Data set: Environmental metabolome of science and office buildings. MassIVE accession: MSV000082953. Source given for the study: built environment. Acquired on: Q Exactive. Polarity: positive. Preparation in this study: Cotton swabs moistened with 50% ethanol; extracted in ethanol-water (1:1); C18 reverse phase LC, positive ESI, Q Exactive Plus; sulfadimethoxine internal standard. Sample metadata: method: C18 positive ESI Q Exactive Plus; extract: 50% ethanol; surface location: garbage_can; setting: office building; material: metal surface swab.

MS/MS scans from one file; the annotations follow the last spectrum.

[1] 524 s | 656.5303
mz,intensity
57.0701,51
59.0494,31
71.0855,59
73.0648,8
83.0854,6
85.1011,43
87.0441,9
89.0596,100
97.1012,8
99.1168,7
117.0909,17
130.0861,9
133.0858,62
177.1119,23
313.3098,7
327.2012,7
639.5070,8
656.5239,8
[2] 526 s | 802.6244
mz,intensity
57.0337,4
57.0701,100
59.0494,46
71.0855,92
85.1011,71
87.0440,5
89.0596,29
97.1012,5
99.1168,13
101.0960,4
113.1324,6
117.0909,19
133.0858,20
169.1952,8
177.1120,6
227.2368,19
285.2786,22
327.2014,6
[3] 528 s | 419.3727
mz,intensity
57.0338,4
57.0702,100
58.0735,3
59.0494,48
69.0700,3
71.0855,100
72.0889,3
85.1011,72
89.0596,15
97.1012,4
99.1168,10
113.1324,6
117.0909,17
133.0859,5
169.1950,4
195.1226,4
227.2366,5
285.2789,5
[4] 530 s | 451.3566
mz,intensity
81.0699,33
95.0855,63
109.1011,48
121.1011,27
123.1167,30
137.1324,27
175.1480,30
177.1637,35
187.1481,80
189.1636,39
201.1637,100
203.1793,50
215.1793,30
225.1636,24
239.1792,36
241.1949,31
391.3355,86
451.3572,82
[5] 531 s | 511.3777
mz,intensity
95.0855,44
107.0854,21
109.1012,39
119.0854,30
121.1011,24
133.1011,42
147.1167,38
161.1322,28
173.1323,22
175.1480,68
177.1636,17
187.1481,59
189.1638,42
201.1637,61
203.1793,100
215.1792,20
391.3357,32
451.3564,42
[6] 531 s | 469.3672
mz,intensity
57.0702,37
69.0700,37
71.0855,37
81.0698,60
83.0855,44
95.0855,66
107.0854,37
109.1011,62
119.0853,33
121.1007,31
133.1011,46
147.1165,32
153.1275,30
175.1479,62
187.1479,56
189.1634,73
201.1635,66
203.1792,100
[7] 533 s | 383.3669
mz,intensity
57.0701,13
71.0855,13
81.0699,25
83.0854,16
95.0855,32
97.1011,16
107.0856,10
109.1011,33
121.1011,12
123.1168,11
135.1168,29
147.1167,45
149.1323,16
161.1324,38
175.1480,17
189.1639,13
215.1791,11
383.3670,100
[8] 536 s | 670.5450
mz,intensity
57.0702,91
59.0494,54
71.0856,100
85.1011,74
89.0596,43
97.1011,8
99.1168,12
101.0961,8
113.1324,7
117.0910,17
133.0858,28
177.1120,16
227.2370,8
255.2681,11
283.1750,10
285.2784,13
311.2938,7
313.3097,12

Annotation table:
1 (656.5303): The ion is C34H74NO10+.
Assigned peaks: 656.5239: precursor | 327.2012: C14H31O8+ | 313.3098: C20H41O2+ | 117.0909: C6H13O2+ | 99.1168: C7H15+ | 97.1012: C7H13+ | 87.0441: C4H7O2+ | 85.1011: C6H13+ | 83.0854: C6H11+ | 73.0648: C4H9O+ | 71.0855: C5H11+ | 59.0494: C3H7O+ | 57.0701: C4H9+
2 (802.6244): Ion C41H88NO13+, likely [M+NH4]+ of C41H84O13; structure open. Likely class: Organooxygen compounds.
Chance of each structure for C41H84O13 [M+NH4]+: CCCCCCCCCCCCOCC(C)OCC(C)OCC(C)OCC(C)OCC(C)OCCOCCOCCOCCOCCOCCOCCO (in silico): 0.14 | other: 0.86
Assigned peaks: 327.2014: C14H31O8+ | 285.2786: C18H37O2+ | 227.2368: C15H31O+ | 177.1120: C8H17O4+ | 169.1952: C12H25+ | 133.0858: C6H13O3+ | 117.0909: C6H13O2+ | 113.1324: C8H17+ | 101.0960: C6H13O+ | 99.1168: C7H15+ | 97.1012: C7H13+ | 89.0596: C4H9O2+ | 87.0440: C4H7O2+ | 85.1011: C6H13+ | 71.0855: C5H11+ | 59.0494: C3H7O+ | 57.0701: C4H9+
3 (419.3727): The ion is C24H51O5+. Likely class: Organooxygen compounds.
Assigned peaks: 285.2789: C18H37O2+ | 227.2366: C15H31O+ | 117.0909: C6H13O2+ | 113.1324: C8H17+ | 99.1168: C7H15+ | 85.1011: C6H13+ | 71.0855: C5H11+ | 59.0494: C3H7O+ | 57.0702: C4H9+
4 (451.3566): The ion is C31H47O2+. Likely class: Prenol lipids.
Assigned peaks: 451.3572: precursor | 391.3355: C29H43+ | 241.1949: C18H25+ | 239.1792: C18H23+ | 225.1636: C17H21+ | 215.1793: C16H23+ | 203.1793: C15H23+ | 201.1637: C15H21+ | 189.1636: C14H21+ | 187.1481: C14H19+ | 177.1637: C13H21+ | 175.1480: C13H19+ | 137.1324: C10H17+ | 123.1167: C9H15+ | 121.1011: C9H13+ | 109.1011: C8H13+ | 95.0855: C7H11+ | 81.0699: C6H9+
5 (511.3777): The ion is C33H51O4+. Likely class: Prenol lipids.
Assigned peaks: 451.3564: C31H47O2+ | 391.3357: C29H43+ | 215.1792: C16H23+ | 203.1793: C15H23+ | 201.1637: C15H21+ | 189.1638: C14H21+ | 187.1481: C14H19+ | 177.1636: C13H21+ | 175.1480: C13H19+ | 173.1323: C13H17+ | 161.1322: C12H17+ | 147.1167: C11H15+ | 133.1011: C10H13+ | 121.1011: C9H13+ | 119.0854: C9H11+ | 109.1012: C8H13+ | 107.0854: C8H11+ | 95.0855: C7H11+
6 (469.3672): Ion C31H49O3+, likely [M+H]+ of C31H48O3; structure open.
Assigned peaks: 203.1792: C15H23+ | 201.1635: C15H21+ | 189.1634: C14H21+ | 187.1479: C14H19+ | 175.1479: C13H19+ | 153.1275: C10H17O+ | 147.1165: C11H15+ | 133.1011: C10H13+ | 121.1007: C9H13+ | 119.0853: C9H11+ | 109.1011: C8H13+ | 107.0854: C8H11+ | 95.0855: C7H11+ | 83.0855: C6H11+ | 81.0698: C6H9+ | 71.0855: C5H11+ | 69.0700: C5H9+ | 57.0702: C4H9+
7 (383.3669): The ion is C28H47+. Likely class: Steroids and steroid derivatives.
Assigned peaks: 383.3670: precursor | 215.1791: C16H23+ | 189.1639: C14H21+ | 175.1480: C13H19+ | 161.1324: C12H17+ | 149.1323: C11H17+ | 147.1167: C11H15+ | 135.1168: C10H15+ | 123.1168: C9H15+ | 121.1011: C9H13+ | 109.1011: C8H13+ | 107.0856: C8H11+ | 97.1011: C7H13+ | 95.0855: C7H11+ | 83.0854: C6H11+ | 81.0699: C6H9+ | 71.0855: C5H11+ | 57.0701: C4H9+
8 (670.5450): Ion C35H76NO10+, likely [M+NH4]+ of C35H72O10; structure open. Likely class: Organooxygen compounds.
Chance of each structure for C35H72O10 [M+NH4]+: CCCCCCCCCCCCOCC(C)OCC(C)OCC(C)OCC(C)OCC(C)OCCOCCOCCOCCO: 0.49 | other: 0.51
Assigned peaks: 313.3097: C20H41O2+ | 311.2938: C20H39O2+ | 285.2784: C18H37O2+ | 283.1750: C12H27O7+ | 255.2681: C17H35O+ | 227.2370: C15H31O+ | 117.0910: C6H13O2+ | 113.1324: C8H17+ | 101.0961: C6H13O+ | 99.1168: C7H15+ | 97.1011: C7H13+ | 85.1011: C6H13+ | 71.0856: C5H11+ | 59.0494: C3H7O+ | 57.0702: C4H9+
